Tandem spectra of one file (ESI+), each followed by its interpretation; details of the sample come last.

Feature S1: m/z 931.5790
120.0809 ... 9 <C8H10N+>
146.1039 ... 6
173.0926 ... 19 <C7H13N2O3+>
204.2234 ... 6
270.1458 ... 36 <C10H25NO5P+>
325.2753 ... 100 <C23H35N+•>
448.2852 ... 29 <C29H38NO3+>
466.2959 ... 34 <C29H40NO4+>
702.8954 ... 9
ID: The ion is C44H89N2O14P2+. Eluted at 10.1 min.

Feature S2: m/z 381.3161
69.0698 ... 21 <C5H9+>
81.0697 ... 50 <C6H9+>
93.0698 ... 36 <C7H9+>
95.0854 ... 59 <C7H11+>
99.0804 ... 28
105.0699 ... 39 <C8H9+>
107.0854 ... 54 <C8H11+>
109.1012 ... 84 <C8H13+>
119.0856 ... 33 <C9H11+>
121.1013 ... 28 <C9H13+>
123.1169 ... 24 <C9H15+>
127.1118 ... 85 <C8H15O+>
131.0856 ... 23 <C10H11+>
133.1013 ... 39 <C10H13+>
135.1169 ... 41 <C10H15+>
145.1013 ... 100 <C11H13+>
147.1170 ... 48 <C11H15+>
149.1327 ... 24 <C11H17+>
157.1013 ... 23 <C12H13+>
159.1171 ... 76 <C12H15+>
161.1327 ... 40 <C12H17+>
171.1173 ... 30 <C13H15+>
173.1329 ... 31 <C13H17+>
175.1485 ... 25 <C13H19+>
183.1172 ... 23 <C14H15+>
185.1328 ... 38 <C14H17+>
187.1485 ... 25 <C14H19+>
199.1485 ... 46 <C15H19+>
201.1642 ... 33 <C15H21+>
213.1643 ... 59 <C16H21+>
215.1802 ... 22 <C16H23+>
227.1802 ... 55 <C17H23+>
241.1956 ... 22 <C18H25+>
253.1962 ... 33 <C19H25+>
255.2117 ... 26 <C19H27+>
381.3176 ... 82 <precursor>
ID: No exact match. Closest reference: 24-oxocholesterol (LMST01010133), CC(C)C(=O)CCC(C)C1CCC2C3CC=C4CC(O)CCC4(C)C3CCC12C ([M+H-H2O]+ 383.3308), shifted by -2.0157 (-H2). That gives C27H41O+. The link is tentative. Eluted at 10.1 min.

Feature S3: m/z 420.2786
74.0235 ... 32 <C2H4NO2+>
75.0262 ... 27 <C3H7S+>
84.0805 ... 8 <C5H10N+>
86.9811 ... 5
89.0597 ... 5
91.0545 ... 5 <C7H7+>
98.0600 ... 14 <C5H8NO+>
100.0393 ... 10 <C4H6NO2+>
102.0549 ... 7 <C4H8NO2+>
135.1167 ... 6 <C10H15+>
137.0234 ... 19 <C7H5O3+>
144.0656 ... 18 <C6H10NO3+>
149.0264 ... 17 <C5H9O3S+>
166.0535 ... 100 <C5H12NO3S+>
282.2329 ... 5
338.2704 ... 52 <C20H36NO3+ loss of CH6O2S>
356.2800 ... 26 <C20H38NO4+ loss of CH4OS>
397.0989 ... 8
ID: Likely formula C21H41NO5S ([M+H]+, ion C21H42NO5S+). Likely class: Carboxylic acids and derivatives. Eluted at 10.0 min.
Possible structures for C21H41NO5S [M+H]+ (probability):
  CCCCCCCCCCCCCC(O)CC(=O)NC(CCS(C)=O)C(=O)O (in silico) (0.15)
  none of these (0.85)

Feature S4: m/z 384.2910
69.0697 ... 17 <C5H9+>
79.0540 ... 5 <C6H7+>
81.0697 ... 5 <C6H9+>
91.0541 ... 11 <C7H7+>
93.0697 ... 10 <C7H9+>
95.0855 ... 7 <C7H11+>
103.0541 ... 22 <C8H7+>
107.0492 ... 10 <C7H7O+>
107.0853 ... 11 <C8H11+>
109.1011 ... 6 <C8H13+>
120.0806 ... 6 <C8H10N+>
121.1011 ... 15 <C9H13+>
131.0491 ... 22 <C9H7O+>
132.0807 ... 12 <C9H10N+>
135.1169 ... 9 <C10H15+>
136.1121 ... 11 <C9H14N+>
149.1322 ... 7 <C11H17+>
150.1278 ... 6 <C10H16N+>
163.1481 ... 9 <C12H19+>
177.1642 ... 10 <C13H21+>
178.1594 ... 13 <C12H20N+>
192.1748 ... 26 <C13H22N+>
206.1904 ... 25 <C14H24N+>
219.2112 ... 19 <C16H27+>
234.2221 ... 10 <C16H28N+>
235.2299 ... 8
236.2371 ... 6 <C16H30N+>
240.1750 ... 15 <C17H22N+>
274.1809 ... 12 <C17H24NO2+>
284.1652 ... 11 <C18H22NO2+>
286.1807 ... 49 <C18H24NO2+ loss of C7H14>
298.1810 ... 18 <C19H24NO2+ loss of C6H14>
312.1961 ... 13 <C20H26NO2+ loss of C5H12>
326.2117 ... 8 <C21H28NO2+ loss of C4H10>
354.2433 ... 7 <C23H32NO2+ loss of C2H6>
384.2903 ... 100 <precursor>
ID: The ion is C25H38NO2+. Eluted at 10.1 min.

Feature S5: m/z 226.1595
57.0697 ... 20 <C4H9+>
92.0491 ... 5 <C6H6N+>
93.0570 ... 6 <C6H7N+•>
100.0754 ... 5
134.0962 ... 58 <C9H12N+ loss of C7H8>
149.1198 ... 5
170.0964 ... 12 <C12H12N+ loss of C4H8>
226.1593 ... 100 <precursor>
ID: The ion is C16H20N+. Likely class: Benzene and substituted derivatives. Eluted at 10.5 min.

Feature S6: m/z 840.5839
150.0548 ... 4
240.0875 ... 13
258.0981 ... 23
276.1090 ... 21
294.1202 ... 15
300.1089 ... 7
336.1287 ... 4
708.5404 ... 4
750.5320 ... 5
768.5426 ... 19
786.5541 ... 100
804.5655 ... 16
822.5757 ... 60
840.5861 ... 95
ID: No annotation. Eluted at 10.5 min.

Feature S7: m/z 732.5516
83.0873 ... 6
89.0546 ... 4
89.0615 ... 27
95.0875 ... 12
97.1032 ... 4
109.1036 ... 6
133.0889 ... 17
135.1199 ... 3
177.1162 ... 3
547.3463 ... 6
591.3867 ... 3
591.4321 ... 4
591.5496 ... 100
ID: Unknown. Eluted at 10.4 min.

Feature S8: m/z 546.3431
81.0700 ... 4
93.0700 ... 4
95.0493 ... 3
98.0601 ... 23 <C5H8NO+>
105.0700 ... 4 <C8H9+>
107.0857 ... 3
110.0966 ... 9 <C7H12N+>
119.0857 ... 4
128.1072 ... 9 <C7H14NO+>
133.1014 ... 4
145.1014 ... 6 <C11H13+>
147.1171 ... 3
154.0866 ... 14 <C8H12NO2+>
157.1015 ... 4
159.1171 ... 5 <C12H15+>
171.1172 ... 3
180.1387 ... 9 <C11H18NO+>
185.1330 ... 3
208.1337 ... 7 <C12H18NO2+>
310.2023 ... 6 <C17H28NO4+>
356.2590 ... 8 <C23H34NO2+>
382.2751 ... 4
400.2861 ... 5 <C25H38NO3+>
426.2651 ... 9 <C26H36NO4+>
444.2753 ... 100 <C26H38NO5+>
ID: The ion is C31H48NO7+. Eluted at 10.1 min.

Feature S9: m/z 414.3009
76.0393 ... 100 <C2H6NO2+>
79.0542 ... 22
81.0699 ... 43 <C6H9+>
93.0699 ... 28 <C7H9+>
95.0856 ... 35 <C7H11+>
105.0700 ... 25 <C8H9+>
107.0855 ... 64 <C8H11+>
109.1012 ... 37 <C8H13+>
119.0856 ... 27 <C9H11+>
121.1012 ... 39 <C9H13+>
133.1013 ... 38 <C10H13+>
135.1169 ... 55 <C10H15+>
145.1013 ... 25 <C11H13+>
147.1169 ... 49 <C11H15+>
149.1326 ... 36 <C11H17+>
158.0814 ... 50 <C7H12NO3+>
159.1170 ... 41 <C12H15+>
161.1326 ... 46 <C12H17+>
173.1327 ... 22 <C13H17+>
175.1483 ... 31 <C13H19+>
177.1277 ... 22 <C12H17O+>
187.1483 ... 20 <C14H19+>
189.1638 ... 19 <C14H21+>
199.1485 ... 19 <C15H19+>
201.1639 ... 39 <C15H21+>
203.1795 ... 19 <C15H23+>
211.1484 ... 35 <C16H19+>
213.1641 ... 26 <C16H21+>
215.1797 ... 54 <C16H23+>
225.1641 ... 25 <C17H21+>
227.1798 ... 26 <C17H23+>
229.1590 ... 29 <C16H21O+>
229.1953 ... 19 <C17H25+>
321.2579 ... 64 <C24H33+ loss of C2H7NO3>
339.2683 ... 73 <C24H35O+ loss of C2H5NO2>
414.3005 ... 66 <precursor>
ID: Glycoursodeoxycholic acid, C26H43NO5, [M+H-2H2O]+, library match (level 2). SMILES C12CCC(C(C)CCC(=O)NCC(=O)O)C1(C)CCC1C2C(O)CC2CC(O)CCC21C The isomer glycodeoxycholic acid (CC(CCC(=O)NCC(=O)O)C1CCC2C3CCC4CC(O)CCC4(C)C3CC(O)C12C) fits about as well. Belongs to Lipids and lipid-like molecules > Steroids and steroid derivatives. Eluted at 10.3 min.

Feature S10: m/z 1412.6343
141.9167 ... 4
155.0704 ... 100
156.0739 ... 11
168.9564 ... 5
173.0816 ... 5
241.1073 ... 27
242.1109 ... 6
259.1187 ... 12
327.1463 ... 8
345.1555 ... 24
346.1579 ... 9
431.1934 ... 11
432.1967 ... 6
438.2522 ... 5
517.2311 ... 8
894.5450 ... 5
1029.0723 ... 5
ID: No confident match or formula. Eluted at 10.0 min.

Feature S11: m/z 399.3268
81.0694 ... 43 <C6H9+>
93.0694 ... 22 <C7H9+>
95.0851 ... 33 <C7H11+>
99.0800 ... 21
105.0694 ... 22 <C8H9+>
107.0850 ... 42 <C8H11+>
109.1007 ... 100 <C8H13+>
119.0850 ... 31 <C9H11+>
121.1007 ... 21 <C9H13+>
127.1112 ... 90 <C8H15O+>
133.1007 ... 33 <C10H13+>
135.1164 ... 26 <C10H15+>
145.1007 ... 63 <C11H13+>
147.1164 ... 33 <C11H15+>
149.1319 ... 25 <C11H17+>
157.1007 ... 21 <C12H13+>
159.1163 ... 55 <C12H15+>
161.1321 ... 27 <C12H17+>
171.1163 ... 25 <C13H15+>
173.1321 ... 29 <C13H17+>
183.1165 ... 18
185.1322 ... 38 <C14H17+>
187.1478 ... 27 <C14H19+>
197.1320 ... 19 <C15H17+>
199.1476 ... 46 <C15H19+>
201.1634 ... 40 <C15H21+>
213.1635 ... 45 <C16H21+>
215.1793 ... 19 <C16H23+>
227.1792 ... 35 <C17H23+>
241.1950 ... 19
253.1948 ... 45 <C19H25+>
255.2104 ... 36 <C19H27+>
295.2421 ... 35 <C22H31+>
363.3046 ... 27
381.3154 ... 79 <C27H41O+ loss of H2O>
399.3244 ... 21 <precursor>
ID: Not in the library, but it fragments like Ergosterol (CC(C)C(C)C=CC(C)C1CCC2C3=CC=C4CC(O)CCC4(C)C3CCC21C) offset by +1.9793 = +O -CH2. Likely C27H42O2, observed as [M+H]+. The scaffold is a hypothesis. Eluted at 10.1 min.

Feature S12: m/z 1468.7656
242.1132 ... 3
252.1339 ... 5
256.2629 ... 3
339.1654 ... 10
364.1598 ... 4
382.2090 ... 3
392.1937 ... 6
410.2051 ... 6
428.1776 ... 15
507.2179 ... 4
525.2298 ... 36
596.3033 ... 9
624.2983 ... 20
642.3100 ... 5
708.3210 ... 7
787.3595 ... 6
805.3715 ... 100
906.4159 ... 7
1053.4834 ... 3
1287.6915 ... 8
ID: No confident match or formula. Eluted at 10.3 min.

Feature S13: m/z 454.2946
71.0852 ... 4 <C5H11+>
81.0695 ... 4
89.0593 ... 4 <C4H9O2+>
95.0852 ... 5 <C7H11+>
98.0596 ... 5 <C5H8NO+>
109.0644 ... 14 <C7H9O+>
110.0961 ... 3
128.1067 ... 4 <C7H14NO+>
155.0101 ... 7 <C3H8O5P+>
187.1115 ... 4
201.1271 ... 3
239.1444 ... 4
282.2795 ... 10 <C18H36NO+>
297.1852 ... 16
313.2738 ... 100 <C19H37O3+>
394.2381 ... 4
454.2911 ... 5 <precursor>
ID: Level 3: LPE 16:0 | C21H44NO7P | [M+H]+. Branching and the place of the chain on the backbone are not determined. Eluted at 10.3 min.

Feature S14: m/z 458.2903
69.0699 ... 14 <C5H9+>
81.0699 ... 11 <C6H9+>
93.0699 ... 11 <C7H9+>
95.0855 ... 13 <C7H11+>
98.0600 ... 86 <C5H8NO+>
99.0441 ... 15 <C5H7O2+>
105.0699 ... 9 <C8H9+>
107.0856 ... 15 <C8H11+>
109.0648 ... 41 <C7H9O+>
110.0965 ... 35 <C7H12N+>
119.0856 ... 18 <C9H11+>
128.1070 ... 50 <C7H14NO+>
131.0856 ... 16 <C10H11+>
133.1013 ... 15 <C10H13+>
143.0856 ... 13 <C11H11+>
145.1013 ... 24 <C11H13+>
147.1170 ... 10 <C11H15+>
154.0864 ... 52 <C8H12NO2+>
157.1013 ... 28 <C12H13+>
159.1171 ... 28 <C12H15+>
169.1013 ... 9 <C13H13+>
171.1171 ... 21 <C13H15+>
173.1329 ... 10 <C13H17+>
175.1121 ... 12 <C12H15O+>
180.1386 ... 22 <C11H18NO+>
183.1171 ... 15 <C14H15+>
185.1327 ... 30 <C14H17+>
189.1276 ... 10 <C13H17O+>
199.1484 ... 13 <C15H19+>
208.1333 ... 11 <C12H18NO2+>
222.1488 ... 9 <C13H20NO2+>
225.1643 ... 22 <C17H21+>
268.1550 ... 10 <C14H22NO4+>
283.2064 ... 9 <C20H27O+>
380.2594 ... 19 <C25H34NO2+ loss of C2H6O3>
398.2697 ... 100 <C25H36NO3+ loss of C2H4O2>
ID: The ion is C27H40NO5+. Eluted at 10.2 min.

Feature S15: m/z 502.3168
89.0597 ... 8
95.0856 ... 3
98.0599 ... 27 <C5H8NO+>
99.0439 ... 4 <C5H7O2+>
105.0698 ... 4
107.0855 ... 4
110.0963 ... 8 <C7H12N+>
119.0853 ... 4
128.1068 ... 11 <C7H14NO+>
131.0861 ... 3
133.0861 ... 4
136.0755 ... 4
145.1012 ... 13 <C11H13+>
147.1169 ... 5 <C11H15+>
154.0862 ... 18 <C8H12NO2+>
157.1012 ... 7 <C12H13+>
159.1168 ... 7 <C12H15+>
161.0961 ... 3
171.1169 ... 7 <C13H15+>
173.0963 ... 5 <C12H13O+>
180.1383 ... 5 <C11H18NO+>
185.1327 ... 7 <C14H17+>
208.1334 ... 21 <C12H18NO2+>
227.1434 ... 4
267.1760 ... 3
285.1854 ... 5 <C19H25O2+>
356.2586 ... 5 <C23H34NO2+>
382.2379 ... 9 <C24H32NO3+>
400.1878 ... 3
400.2486 ... 100 <C24H34NO4+>
ID: The ion is C29H44NO6+. Eluted at 10.0 min.

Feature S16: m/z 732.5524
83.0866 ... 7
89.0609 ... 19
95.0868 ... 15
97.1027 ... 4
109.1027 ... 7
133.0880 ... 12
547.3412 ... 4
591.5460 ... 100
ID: No annotation. Eluted at 10.2 min.

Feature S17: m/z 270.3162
57.0702 ... 100 <C4H9+>
69.0701 ... 4 <C5H9+>
71.0859 ... 35 <C5H11+>
85.1016 ... 15 <C6H13+>
270.3186 ... 29 <precursor>
ID: The ion is C18H40N+. Likely class: Organonitrogen compounds. Eluted at 10.0 min.

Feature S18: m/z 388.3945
69.0698 ... 4 <C5H9+>
84.0808 ... 3
89.0596 ... 6
91.0542 ... 100 <C7H7+>
105.0693 ... 3
172.1348 ... 5
214.1235 ... 4
220.2063 ... 8 <C15H26N+>
236.0361 ... 5
286.1455 ... 7
296.3325 ... 30 <C20H42N+ loss of C7H8>
388.3962 ... 87 <precursor>
ID: N-Benzyldimethylstearyl ammonium, CCCCCCCCCCCCCCCCCC[N+](C)(C)Cc1ccccc1 or a close isomer (C27H50N, [M]+). Eluted at 10.3 min.
Possible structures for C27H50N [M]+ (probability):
  N-Benzyldimethylstearyl ammonium, CCCCCCCCCCCCCCCCCC[N+](C)(C)Cc1ccccc1 (0.92)
  none of these (0.08)

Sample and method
Sample origin: Burkholderia
Mass spectrometer: Orbitrap ID-X
Sample metadata: medium: 2S4G; method: Orbitrap ID-X LC-MS/MS; extract: butanol
Project: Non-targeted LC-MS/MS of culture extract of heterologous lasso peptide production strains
